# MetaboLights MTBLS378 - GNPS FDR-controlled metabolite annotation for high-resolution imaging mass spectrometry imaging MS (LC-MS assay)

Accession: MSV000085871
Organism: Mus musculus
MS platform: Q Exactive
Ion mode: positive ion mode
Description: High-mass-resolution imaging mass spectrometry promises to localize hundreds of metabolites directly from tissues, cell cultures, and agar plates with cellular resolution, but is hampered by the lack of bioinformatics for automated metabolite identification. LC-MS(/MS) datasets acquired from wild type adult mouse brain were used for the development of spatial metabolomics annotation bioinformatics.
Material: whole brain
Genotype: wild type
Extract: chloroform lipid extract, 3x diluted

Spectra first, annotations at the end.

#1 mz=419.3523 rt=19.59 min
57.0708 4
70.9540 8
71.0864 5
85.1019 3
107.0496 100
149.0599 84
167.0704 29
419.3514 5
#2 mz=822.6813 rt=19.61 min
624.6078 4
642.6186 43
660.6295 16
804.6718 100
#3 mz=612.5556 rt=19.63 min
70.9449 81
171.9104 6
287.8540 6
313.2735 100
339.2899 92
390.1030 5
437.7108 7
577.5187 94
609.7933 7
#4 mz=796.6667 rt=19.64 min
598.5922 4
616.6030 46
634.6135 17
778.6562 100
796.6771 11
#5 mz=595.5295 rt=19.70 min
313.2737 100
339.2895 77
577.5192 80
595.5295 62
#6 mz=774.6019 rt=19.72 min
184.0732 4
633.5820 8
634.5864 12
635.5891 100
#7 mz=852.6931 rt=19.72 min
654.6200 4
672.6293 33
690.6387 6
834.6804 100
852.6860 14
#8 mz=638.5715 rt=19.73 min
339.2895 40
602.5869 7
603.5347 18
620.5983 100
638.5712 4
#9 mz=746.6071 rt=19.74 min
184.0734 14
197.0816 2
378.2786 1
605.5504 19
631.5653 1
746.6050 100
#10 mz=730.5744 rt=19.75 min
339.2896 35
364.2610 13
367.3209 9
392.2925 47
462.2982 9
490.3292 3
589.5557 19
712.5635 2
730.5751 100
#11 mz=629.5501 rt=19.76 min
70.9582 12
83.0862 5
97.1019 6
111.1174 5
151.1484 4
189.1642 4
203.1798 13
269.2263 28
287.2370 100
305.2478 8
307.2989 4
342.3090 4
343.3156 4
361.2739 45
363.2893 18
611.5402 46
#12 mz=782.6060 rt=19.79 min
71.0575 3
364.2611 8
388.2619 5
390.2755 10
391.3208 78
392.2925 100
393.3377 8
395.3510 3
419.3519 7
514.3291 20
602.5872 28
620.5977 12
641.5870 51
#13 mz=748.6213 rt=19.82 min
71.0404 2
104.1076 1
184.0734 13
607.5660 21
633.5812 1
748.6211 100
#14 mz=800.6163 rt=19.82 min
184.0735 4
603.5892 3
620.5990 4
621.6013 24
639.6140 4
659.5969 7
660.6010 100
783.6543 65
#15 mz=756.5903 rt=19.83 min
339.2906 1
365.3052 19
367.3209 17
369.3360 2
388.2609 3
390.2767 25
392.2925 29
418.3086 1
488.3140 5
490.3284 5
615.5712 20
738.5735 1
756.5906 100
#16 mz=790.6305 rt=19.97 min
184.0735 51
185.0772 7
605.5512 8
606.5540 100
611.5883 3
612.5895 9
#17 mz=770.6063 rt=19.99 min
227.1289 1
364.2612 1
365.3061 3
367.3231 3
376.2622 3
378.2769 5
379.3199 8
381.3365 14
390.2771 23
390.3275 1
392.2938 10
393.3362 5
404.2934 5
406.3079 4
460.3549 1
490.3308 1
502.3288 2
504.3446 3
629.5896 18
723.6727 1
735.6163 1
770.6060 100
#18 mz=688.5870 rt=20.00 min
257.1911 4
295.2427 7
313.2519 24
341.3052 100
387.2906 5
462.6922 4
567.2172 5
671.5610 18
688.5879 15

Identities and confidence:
1 (419.3523): The ion is C27H47O3+. Likely class: Fatty Acyls. Possibly formed in the source.
Peak assignments: m/z 71.0864 C5H11+; m/z 107.0496 C7H7O+; m/z 149.0599 C9H9O2+; m/z 167.0704 C9H11O3+; m/z 419.3514 C27H47O3+ (precursor)
2 (822.6813): Ion C49H92NO8+, likely [M+H]+ of C49H91NO8; structure open. Likely class: Sphingolipids.
Peak assignments: m/z 642.6186 C43H80NO2+ (loss of C6H12O6); m/z 660.6295 C43H82NO3+ (loss of C6H10O5); m/z 804.6718 C49H90NO7+ (loss of H2O)
3 (612.5556): Lipid: DG 16:0_18:1 (C37H70O5, [M+NH4]+).
Peak assignments: m/z 313.2735 C19H37O3+; m/z 339.2899 C21H39O3+; m/z 577.5187 C37H69O4+ (loss of H2O + NH3)
4 (796.6667): Ion C47H90NO8+, likely [M+H]+ of C47H89NO8; structure open.
Peak assignments: m/z 598.5922 C41H76NO+ (loss of C6H14O7); m/z 616.6030 C41H78NO2+ (loss of C6H12O6); m/z 634.6135 C41H80NO3+ (loss of C6H10O5); m/z 778.6562 C47H88NO7+ (loss of H2O)
5 (595.5295): Tentative composition C37H71O5+.
Peak assignments: m/z 313.2737 C19H37O3+; m/z 339.2895 C21H39O3+; m/z 577.5192 C37H69O4+ (loss of H2O); m/z 595.5295 C37H71O5+ (precursor)
6 (774.6019): Ion C43H85NO8P+, likely [M+H]+ of C43H84NO8P; structure open. Likely class: Glycerophospholipids.
Peak assignments: m/z 633.5820 C41H77O4+ (loss of C2H8NO4P); m/z 634.5864 C37H81NO4P+ (loss of C6H4O4)
7 (852.6931): Ion C50H94NO9+, likely [M+H]+ of C50H93NO9; structure open. Likely class: Sphingolipids.
Peak assignments: m/z 654.6200 C44H80NO2+ (loss of C6H14O7); m/z 672.6293 C44H82NO3+ (loss of C6H12O6); m/z 690.6387 C44H84NO4+ (loss of C6H10O5); m/z 834.6804 C50H92NO8+ (loss of H2O); m/z 852.6860 C50H94NO9+ (precursor)
8 (638.5715): diacylglycerol; DG 18:1_18:1; C39H72O5; [M+NH4]+.
Peak assignments: m/z 339.2895 C21H39O3+; m/z 603.5347 C39H71O4+ (loss of H2O + NH3); m/z 638.5712 C39H76NO5+ (precursor)
9 (746.6071): ether phosphatidylcholine; PC O-34:1; C42H84NO7P; [M+H]+.
Peak assignments: m/z 184.0734 C5H15NO4P+; m/z 197.0816 C10H13O4+; m/z 605.5504 C39H73O4+ (loss of C3H12NO3P); m/z 746.6050 C42H85NO7P+ (precursor)
10 (730.5744): Ion C41H81NO7P+, likely [M+H]+ of C41H80NO7P; structure open. Likely class: Glycerophospholipids.
Peak assignments: m/z 339.2896 C21H39O3+; m/z 367.3209 C23H43O3+; m/z 462.2982 C23H45NO6P+; m/z 490.3292 C25H49NO6P+; m/z 589.5557 C39H73O3+ (loss of C2H8NO4P); m/z 730.5751 C41H81NO7P+ (precursor)
11 (629.5501): The ion is C41H73O4+. Likely class: Glycerolipids.
Peak assignments: m/z 83.0862 C6H11+; m/z 97.1019 C7H13+; m/z 111.1174 C8H15+; m/z 189.1642 C14H21+; m/z 203.1798 C15H23+; m/z 269.2263 C20H29+; m/z 287.2370 C20H31O+; m/z 305.2478 C20H33O2+; m/z 307.2989 C21H39O+; m/z 361.2739 C23H37O3+; m/z 363.2893 C23H39O3+; m/z 611.5402 C41H71O3+ (loss of H2O)
12 (782.6060): Ion C45H85NO7P+, likely [M+H]+ of C45H84NO7P; structure open. Likely class: Glycerophospholipids.
Peak assignments: m/z 390.2755 C20H41NO4P+; m/z 391.3208 C25H43O3+; m/z 393.3377 C25H45O3+; m/z 419.3519 C27H47O3+; m/z 514.3291 C27H49NO6P+; m/z 602.5872 C40H76NO2+ (loss of C5H9O5P); m/z 620.5977 C40H78NO3+ (loss of C5H7O4P); m/z 641.5870 C43H77O3+ (loss of C2H8NO4P)
13 (748.6213): Level 3: PC O-34:0 | C42H86NO7P | [M+H]+.
Peak assignments: m/z 104.1076 C5H14NO+; m/z 184.0734 C5H15NO4P+; m/z 607.5660 C39H75O4+ (loss of C3H12NO3P); m/z 633.5812 C41H77O4+ (loss of CH10NO3P); m/z 748.6211 C42H87NO7P+ (precursor)
14 (800.6163): [M+H]+ of PE 40:2, C45H86NO8P.
Peak assignments: m/z 621.6013 C44H77O+ (loss of CH10NO7P); m/z 639.6140 C44H79O2+ (loss of CH8NO6P); m/z 659.5969 C43H79O4+ (loss of C2H8NO4P); m/z 660.6010 C39H83NO4P+ (loss of C6H4O4)
15 (756.5903): [M+H]+ of PE O-38:3, C43H82NO7P.
Peak assignments: m/z 365.3052 C23H41O3+; m/z 367.3209 C23H43O3+; m/z 369.3360 C23H45O3+; m/z 418.3086 C22H45NO4P+; m/z 488.3140 C25H47NO6P+; m/z 490.3284 C25H49NO6P+; m/z 615.5712 C41H75O3+ (loss of C2H8NO4P); m/z 756.5906 C43H83NO7P+ (precursor)
16 (790.6305): [M+H]+ of PC 36:0, C44H88NO8P (rule-based lipid annotation).
Peak assignments: m/z 184.0735 C5H15NO4P+; m/z 605.5512 C39H73O4+ (loss of C5H16NO4P); m/z 606.5540 C35H77NO4P+ (loss of C9H12O4)
17 (770.6063): Ion C44H85NO7P+, likely [M+H]+ of C44H84NO7P; structure open. Likely class: Glycerophospholipids.
Peak assignments: m/z 365.3061 C23H41O3+; m/z 367.3231 C23H43O3+; m/z 379.3199 C24H43O3+; m/z 381.3365 C24H45O3+; m/z 393.3362 C25H45O3+; m/z 490.3308 C25H49NO6P+; m/z 502.3288 C26H49NO6P+; m/z 504.3446 C26H51NO6P+; m/z 629.5896 C42H77O3+ (loss of C2H8NO4P); m/z 770.6060 C44H85NO7P+ (precursor)
18 (688.5870): Ion C43H78NO5+, likely [M+NH4]+ of C43H74O5; structure open. Likely class: Glycerolipids.
Peak assignments: m/z 295.2427 C22H31+; m/z 313.2519 C22H33O+; m/z 341.3052 C21H41O3+; m/z 387.2906 C25H39O3+; m/z 671.5610 C43H75O5+ (loss of NH3); m/z 688.5879 C43H78NO5+ (precursor)
